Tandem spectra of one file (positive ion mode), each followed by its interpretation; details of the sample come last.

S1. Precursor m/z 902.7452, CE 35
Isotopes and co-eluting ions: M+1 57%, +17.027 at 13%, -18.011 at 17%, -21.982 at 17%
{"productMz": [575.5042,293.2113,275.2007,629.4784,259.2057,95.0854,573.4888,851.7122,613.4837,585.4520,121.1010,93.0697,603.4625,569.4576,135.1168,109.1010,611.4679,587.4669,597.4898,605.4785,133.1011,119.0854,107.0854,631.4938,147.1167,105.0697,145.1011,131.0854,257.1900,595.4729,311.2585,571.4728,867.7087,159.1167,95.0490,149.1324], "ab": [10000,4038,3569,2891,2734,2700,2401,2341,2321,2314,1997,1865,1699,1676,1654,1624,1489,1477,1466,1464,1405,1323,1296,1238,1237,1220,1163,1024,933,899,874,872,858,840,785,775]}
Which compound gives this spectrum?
Likely formula C55H96O8 ([M+NH4]+, ion C55H100NO8+). (p = 0.93). tR 9.7 min.
Assigned peaks: 93.0697 C7H9+; 95.0490 C6H7O+; 95.0854 C7H11+; 105.0697 C8H9+; 107.0854 C8H11+; 109.1010 C8H13+; 119.0854 C9H11+; 121.1010 C9H13+; 131.0854 C10H11+; 135.1168 C10H15+; 145.1011 C11H13+; 147.1167 C11H15+; 149.1324 C11H17+; 159.1167 C12H15+; 257.1900 C18H25O+; 259.2057 C18H27O+; 275.2007 C18H27O2+; 293.2113 C18H29O3+; 311.2585 C19H35O3+; 569.4576 C37H61O4+; 571.4728 C37H63O4+; 573.4888 C37H65O4+; 575.5042 C37H67O4+; 585.4520 C37H61O5+; 587.4669 C37H63O5+; 597.4898 C39H65O4+; 603.4625 C37H63O6+; 605.4785 C37H65O6+; 613.4837 C39H65O5+; 629.4784 C39H65O6+; 631.4938 C39H67O6+; 867.7087 C55H95O7+ (H2O + NH3 lost)

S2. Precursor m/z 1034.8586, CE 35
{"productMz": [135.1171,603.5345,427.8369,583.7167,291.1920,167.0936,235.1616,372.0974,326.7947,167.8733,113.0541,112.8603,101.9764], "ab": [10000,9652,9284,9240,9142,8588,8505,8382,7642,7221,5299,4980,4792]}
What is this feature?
Not annotated. tR 9.8 min.

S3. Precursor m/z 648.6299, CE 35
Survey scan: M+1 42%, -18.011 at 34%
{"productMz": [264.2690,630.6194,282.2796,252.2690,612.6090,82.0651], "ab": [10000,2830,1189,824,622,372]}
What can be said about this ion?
Level 3: Cer 18:1;O2/24:1 | C42H81NO3 | [M+H]+. tR 9.8 min.
Assigned peaks: 252.2690 C17H34N+; 264.2690 C18H34N+; 282.2796 C18H36NO+; 612.6090 C42H78NO+ (2 H2O lost); 630.6194 C42H80NO2+ (H2O lost)

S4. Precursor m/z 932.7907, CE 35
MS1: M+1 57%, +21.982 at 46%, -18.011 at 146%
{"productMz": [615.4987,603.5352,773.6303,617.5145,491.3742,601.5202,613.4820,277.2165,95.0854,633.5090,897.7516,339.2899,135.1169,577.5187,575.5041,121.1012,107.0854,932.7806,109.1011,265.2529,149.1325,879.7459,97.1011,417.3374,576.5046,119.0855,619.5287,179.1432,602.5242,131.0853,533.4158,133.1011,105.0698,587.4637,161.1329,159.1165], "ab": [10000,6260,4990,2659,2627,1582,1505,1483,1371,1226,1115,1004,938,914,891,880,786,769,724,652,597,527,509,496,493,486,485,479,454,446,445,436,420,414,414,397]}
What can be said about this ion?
Ion formula probably C57H106NO8+. tR 9.8 min.
Assigned peaks: 95.0854 C7H11+; 97.1011 C7H13+; 105.0698 C8H9+; 107.0854 C8H11+; 109.1011 C8H13+; 119.0855 C9H11+; 121.1012 C9H13+; 131.0853 C10H11+; 135.1169 C10H15+; 149.1325 C11H17+; 161.1329 C12H17+; 179.1432 C12H19O+; 265.2529 C18H33O+; 277.2165 C18H29O2+; 339.2899 C21H39O3+; 417.3374 C27H45O3+; 491.3742 C30H51O5+; 575.5041 C37H67O4+; 577.5187 C37H69O4+; 601.5202 C39H69O4+; 603.5352 C39H71O4+; 615.4987 C39H67O5+; 617.5145 C39H69O5+; 619.5287 C39H71O5+; 633.5090 C39H69O6+; 773.6303 C48H85O7+ (C9H21NO lost); 879.7459 C57H99O6+ (2 H2O + NH3 lost); 897.7516 C57H101O7+ (H2O + NH3 lost); 932.7806 C57H106NO8+ precursor

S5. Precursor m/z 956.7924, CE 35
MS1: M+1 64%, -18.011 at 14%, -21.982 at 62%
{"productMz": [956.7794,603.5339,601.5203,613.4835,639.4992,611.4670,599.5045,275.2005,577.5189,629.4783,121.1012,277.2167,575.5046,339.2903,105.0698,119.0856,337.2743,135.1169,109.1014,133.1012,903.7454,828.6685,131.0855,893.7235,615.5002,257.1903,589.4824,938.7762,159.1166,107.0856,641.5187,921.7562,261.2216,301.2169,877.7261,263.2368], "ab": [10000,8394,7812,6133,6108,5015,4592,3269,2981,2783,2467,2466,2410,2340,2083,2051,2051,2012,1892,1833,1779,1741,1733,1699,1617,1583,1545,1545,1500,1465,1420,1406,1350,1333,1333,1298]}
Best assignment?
Ion formula C59H106NO8+; adduct and structure open. (p = 0.95). tR 9.8 min.
Assigned peaks: 105.0698 C8H9+; 107.0856 C8H11+; 109.1014 C8H13+; 119.0856 C9H11+; 121.1012 C9H13+; 131.0855 C10H11+; 135.1169 C10H15+; 159.1166 C12H15+; 257.1903 C18H25O+; 261.2216 C18H29O+; 263.2368 C18H31O+; 275.2005 C18H27O2+; 277.2167 C18H29O2+; 301.2169 C20H29O2+; 337.2743 C21H37O3+; 339.2903 C21H39O3+; 575.5046 C37H67O4+; 577.5189 C37H69O4+; 589.4824 C37H65O5+; 599.5045 C39H67O4+; 601.5203 C39H69O4+; 603.5339 C39H71O4+; 611.4670 C39H63O5+; 613.4835 C39H65O5+; 615.5002 C39H67O5+; 629.4783 C39H65O6+; 639.4992 C41H67O5+; 828.6685 C51H90NO7+ (C8H16O lost); 877.7261 C57H97O6+ (C2H9NO2 lost); 893.7235 C57H97O7+ (C2H9NO lost); 903.7454 C59H99O6+ (2 H2O + NH3 lost); 921.7562 C59H101O7+ (H2O + NH3 lost)

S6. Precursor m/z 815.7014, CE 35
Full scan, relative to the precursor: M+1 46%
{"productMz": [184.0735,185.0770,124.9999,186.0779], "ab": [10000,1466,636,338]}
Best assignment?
SM 42:1;O2, C47H95N2O6P, [M+H]+; sphingomyelin by its class-specific fragments. tR 9.8 min.
Assigned peaks: 124.9999 C2H6O4P+; 184.0735 C5H15NO4P+

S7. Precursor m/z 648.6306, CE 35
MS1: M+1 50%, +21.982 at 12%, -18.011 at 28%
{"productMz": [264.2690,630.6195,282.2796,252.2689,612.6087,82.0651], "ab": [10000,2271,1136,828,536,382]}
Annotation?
Level 3: Cer 18:1;O2/24:1 | C42H81NO3 | [M+H]+. tR 9.8 min.
Assigned peaks: 252.2689 C17H34N+; 264.2690 C18H34N+; 282.2796 C18H36NO+; 612.6087 C42H78NO+ (2 H2O lost); 630.6195 C42H80NO2+ (H2O lost)

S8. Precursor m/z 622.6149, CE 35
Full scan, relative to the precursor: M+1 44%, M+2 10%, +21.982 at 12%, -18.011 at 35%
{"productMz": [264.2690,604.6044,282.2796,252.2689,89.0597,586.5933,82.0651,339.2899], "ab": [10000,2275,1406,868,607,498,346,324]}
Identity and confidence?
[M+H]+ of Cer 18:1;O2/22:0, C40H79NO3 (rule-based lipid annotation). tR 9.8 min.
Assigned peaks: 252.2689 C17H34N+; 264.2690 C18H34N+; 282.2796 C18H36NO+; 586.5933 C40H76NO+ (2 H2O lost); 604.6044 C40H78NO2+ (H2O lost)

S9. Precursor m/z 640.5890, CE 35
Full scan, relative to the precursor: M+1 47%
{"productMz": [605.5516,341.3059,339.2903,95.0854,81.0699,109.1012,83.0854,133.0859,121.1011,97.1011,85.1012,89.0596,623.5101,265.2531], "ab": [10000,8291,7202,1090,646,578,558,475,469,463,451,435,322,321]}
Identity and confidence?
DG 18:0_18:1, C39H74O5, [M+NH4]+; diacylglycerol by its class-specific fragments. Double-bond positions are not determined. tR 9.8 min.
Assigned peaks: 81.0699 C6H9+; 83.0854 C6H11+; 85.1012 C6H13+; 95.0854 C7H11+; 97.1011 C7H13+; 109.1012 C8H13+; 121.1011 C9H13+; 339.2903 C21H39O3+; 341.3059 C21H41O3+; 605.5516 C39H73O4+ (H2O + NH3 lost)

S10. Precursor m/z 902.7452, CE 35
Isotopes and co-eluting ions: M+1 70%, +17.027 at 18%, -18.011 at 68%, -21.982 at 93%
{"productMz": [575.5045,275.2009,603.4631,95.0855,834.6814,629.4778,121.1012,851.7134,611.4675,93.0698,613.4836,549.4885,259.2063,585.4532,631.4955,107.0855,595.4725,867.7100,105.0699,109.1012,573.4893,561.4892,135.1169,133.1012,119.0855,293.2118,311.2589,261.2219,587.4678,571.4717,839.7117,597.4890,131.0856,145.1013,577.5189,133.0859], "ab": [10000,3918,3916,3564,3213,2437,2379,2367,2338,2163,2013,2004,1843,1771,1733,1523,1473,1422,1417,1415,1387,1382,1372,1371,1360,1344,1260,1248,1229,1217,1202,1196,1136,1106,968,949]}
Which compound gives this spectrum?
Ion formula C55H100NO8+; adduct and structure open. Class: Glycerolipids. (p = 0.92). tR 9.9 min.
Assigned peaks: 93.0698 C7H9+; 95.0855 C7H11+; 105.0699 C8H9+; 107.0855 C8H11+; 109.1012 C8H13+; 119.0855 C9H11+; 121.1012 C9H13+; 131.0856 C10H11+; 135.1169 C10H15+; 145.1013 C11H13+; 259.2063 C18H27O+; 261.2219 C18H29O+; 275.2009 C18H27O2+; 293.2118 C18H29O3+; 311.2589 C19H35O3+; 549.4885 C35H65O4+; 561.4892 C36H65O4+; 571.4717 C37H63O4+; 573.4893 C37H65O4+; 575.5045 C37H67O4+; 577.5189 C37H69O4+; 585.4532 C37H61O5+; 587.4678 C37H63O5+; 597.4890 C39H65O4+; 603.4631 C37H63O6+; 613.4836 C39H65O5+; 629.4778 C39H65O6+; 631.4955 C39H67O6+; 834.6814 C50H92NO8+ (C5H8 lost); 839.7117 C54H95O6+ (CH5NO2 lost); 867.7100 C55H95O7+ (H2O + NH3 lost)

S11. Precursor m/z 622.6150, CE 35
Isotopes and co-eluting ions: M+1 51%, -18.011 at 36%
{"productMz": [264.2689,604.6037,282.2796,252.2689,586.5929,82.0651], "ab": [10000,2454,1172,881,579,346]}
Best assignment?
[M+H]+ of Cer 18:1;O2/22:0, C40H79NO3 (rule-based lipid annotation). tR 9.9 min.
Assigned peaks: 252.2689 C17H34N+; 264.2689 C18H34N+; 282.2796 C18H36NO+; 586.5929 C40H76NO+ (2 H2O lost); 604.6037 C40H78NO2+ (H2O lost)

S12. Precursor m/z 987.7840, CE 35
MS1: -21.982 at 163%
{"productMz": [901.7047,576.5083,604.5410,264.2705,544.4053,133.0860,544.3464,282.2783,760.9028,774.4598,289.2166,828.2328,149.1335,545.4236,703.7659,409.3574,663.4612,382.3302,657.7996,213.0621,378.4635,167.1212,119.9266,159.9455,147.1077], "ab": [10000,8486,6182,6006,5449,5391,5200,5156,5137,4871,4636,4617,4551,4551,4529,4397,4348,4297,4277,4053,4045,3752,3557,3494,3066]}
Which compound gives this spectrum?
No confident match or formula. tR 9.9 min.

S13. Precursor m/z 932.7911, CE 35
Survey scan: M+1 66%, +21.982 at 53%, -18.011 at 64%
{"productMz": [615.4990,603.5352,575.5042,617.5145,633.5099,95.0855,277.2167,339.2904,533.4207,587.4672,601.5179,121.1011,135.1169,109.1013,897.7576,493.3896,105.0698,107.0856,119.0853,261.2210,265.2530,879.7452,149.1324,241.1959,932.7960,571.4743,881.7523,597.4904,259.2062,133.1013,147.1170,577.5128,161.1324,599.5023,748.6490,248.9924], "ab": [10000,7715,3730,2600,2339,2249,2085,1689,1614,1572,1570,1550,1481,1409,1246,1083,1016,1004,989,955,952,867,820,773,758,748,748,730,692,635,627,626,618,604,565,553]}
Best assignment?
Ion formula probably C57H106NO8+. tR 9.9 min.
Assigned peaks: 95.0855 C7H11+; 105.0698 C8H9+; 107.0856 C8H11+; 109.1013 C8H13+; 119.0853 C9H11+; 121.1011 C9H13+; 135.1169 C10H15+; 147.1170 C11H15+; 149.1324 C11H17+; 161.1324 C12H17+; 241.1959 C18H25+; 259.2062 C18H27O+; 261.2210 C18H29O+; 265.2530 C18H33O+; 277.2167 C18H29O2+; 339.2904 C21H39O3+; 493.3896 C30H53O5+; 533.4207 C33H57O5+; 571.4743 C37H63O4+; 575.5042 C37H67O4+; 587.4672 C37H63O5+; 599.5023 C39H67O4+; 601.5179 C39H69O4+; 603.5352 C39H71O4+; 615.4990 C39H67O5+; 617.5145 C39H69O5+; 633.5099 C39H69O6+; 879.7452 C57H99O6+ (2 H2O + NH3 lost); 897.7576 C57H101O7+ (H2O + NH3 lost); 932.7960 C57H106NO8+ precursor

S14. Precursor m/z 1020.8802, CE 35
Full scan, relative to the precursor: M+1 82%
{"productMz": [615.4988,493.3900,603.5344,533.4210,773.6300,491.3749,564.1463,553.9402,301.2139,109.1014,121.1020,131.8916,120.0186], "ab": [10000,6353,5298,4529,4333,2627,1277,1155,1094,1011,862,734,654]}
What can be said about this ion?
Not annotated. tR 9.9 min.

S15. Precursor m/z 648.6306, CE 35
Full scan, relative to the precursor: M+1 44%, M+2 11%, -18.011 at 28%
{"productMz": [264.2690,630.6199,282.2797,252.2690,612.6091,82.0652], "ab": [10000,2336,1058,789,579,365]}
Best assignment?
ceramide; Cer 18:1;O2/24:1; C42H81NO3; [M+H]+. tR 9.9 min.
Assigned peaks: 252.2690 C17H34N+; 264.2690 C18H34N+; 282.2797 C18H36NO+; 612.6091 C42H78NO+ (2 H2O lost); 630.6199 C42H80NO2+ (H2O lost)

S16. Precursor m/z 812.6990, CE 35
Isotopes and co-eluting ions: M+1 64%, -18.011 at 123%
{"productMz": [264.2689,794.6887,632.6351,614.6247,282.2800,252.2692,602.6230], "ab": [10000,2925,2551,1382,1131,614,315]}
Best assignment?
HexCer 18:1;O2/24:0, C48H93NO8, [M+H]+; hexosylceramide by its class-specific fragments. tR 9.9 min.
Assigned peaks: 252.2692 C17H34N+; 264.2689 C18H34N+; 282.2800 C18H36NO+; 614.6247 C42H80NO+ (C6H14O7 lost); 632.6351 C42H82NO2+ (C6H12O6 lost); 794.6887 C48H92NO7+ (H2O lost)

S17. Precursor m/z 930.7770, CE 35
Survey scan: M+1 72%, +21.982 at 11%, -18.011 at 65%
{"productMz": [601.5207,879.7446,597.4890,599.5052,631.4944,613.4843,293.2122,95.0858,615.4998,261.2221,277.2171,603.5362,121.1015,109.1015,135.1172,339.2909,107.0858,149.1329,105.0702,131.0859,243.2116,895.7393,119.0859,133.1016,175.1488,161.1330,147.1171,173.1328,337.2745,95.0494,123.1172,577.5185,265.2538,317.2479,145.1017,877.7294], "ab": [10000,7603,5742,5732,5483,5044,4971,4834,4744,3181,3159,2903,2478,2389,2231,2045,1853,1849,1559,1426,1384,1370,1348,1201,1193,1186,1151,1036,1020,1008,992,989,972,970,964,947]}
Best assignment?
Ion formula C57H104NO8+; adduct and structure open. (p = 0.90). tR 10.0 min.
Assigned peaks: 95.0494 C6H7O+; 95.0858 C7H11+; 105.0702 C8H9+; 107.0858 C8H11+; 109.1015 C8H13+; 119.0859 C9H11+; 121.1015 C9H13+; 123.1172 C9H15+; 131.0859 C10H11+; 135.1172 C10H15+; 145.1017 C11H13+; 147.1171 C11H15+; 149.1329 C11H17+; 161.1330 C12H17+; 173.1328 C13H17+; 175.1488 C13H19+; 243.2116 C18H27+; 261.2221 C18H29O+; 277.2171 C18H29O2+; 293.2122 C18H29O3+; 317.2479 C21H33O2+; 337.2745 C21H37O3+; 339.2909 C24H37N+•; 577.5185 C37H69O4+; 597.4890 C39H65O4+; 599.5052 C39H67O4+; 601.5207 C39H69O4+; 603.5362 C39H71O4+; 613.4843 C39H65O5+; 615.4998 C39H67O5+; 631.4944 C39H67O6+; 877.7294 C57H97O6+ (2 H2O + NH3 lost); 895.7393 C57H99O7+ (H2O + NH3 lost)

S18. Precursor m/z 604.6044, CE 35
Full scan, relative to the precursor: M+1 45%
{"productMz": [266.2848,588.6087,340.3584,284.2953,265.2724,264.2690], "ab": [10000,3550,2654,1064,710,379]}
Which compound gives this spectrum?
Ion formula C40H78NO2+; adduct and structure open. (p = 0.93). tR 10.0 min.
Assigned peaks: 266.2848 C18H36N+; 284.2953 C18H38NO+; 340.3584 C22H46NO+

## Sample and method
Organism or sample type: Homo sapiens
Acquired on: Obitrap ID-X Tribrid
Study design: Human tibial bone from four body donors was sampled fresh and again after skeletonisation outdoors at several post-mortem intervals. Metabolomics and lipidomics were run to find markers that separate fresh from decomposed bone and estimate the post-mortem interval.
Material: tibial bone
Decomposition stage: Fresh
Time: 2-10 days (fresh, pre-placement)
Method: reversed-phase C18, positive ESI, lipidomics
Clinical group: deceased body donor
Dataset: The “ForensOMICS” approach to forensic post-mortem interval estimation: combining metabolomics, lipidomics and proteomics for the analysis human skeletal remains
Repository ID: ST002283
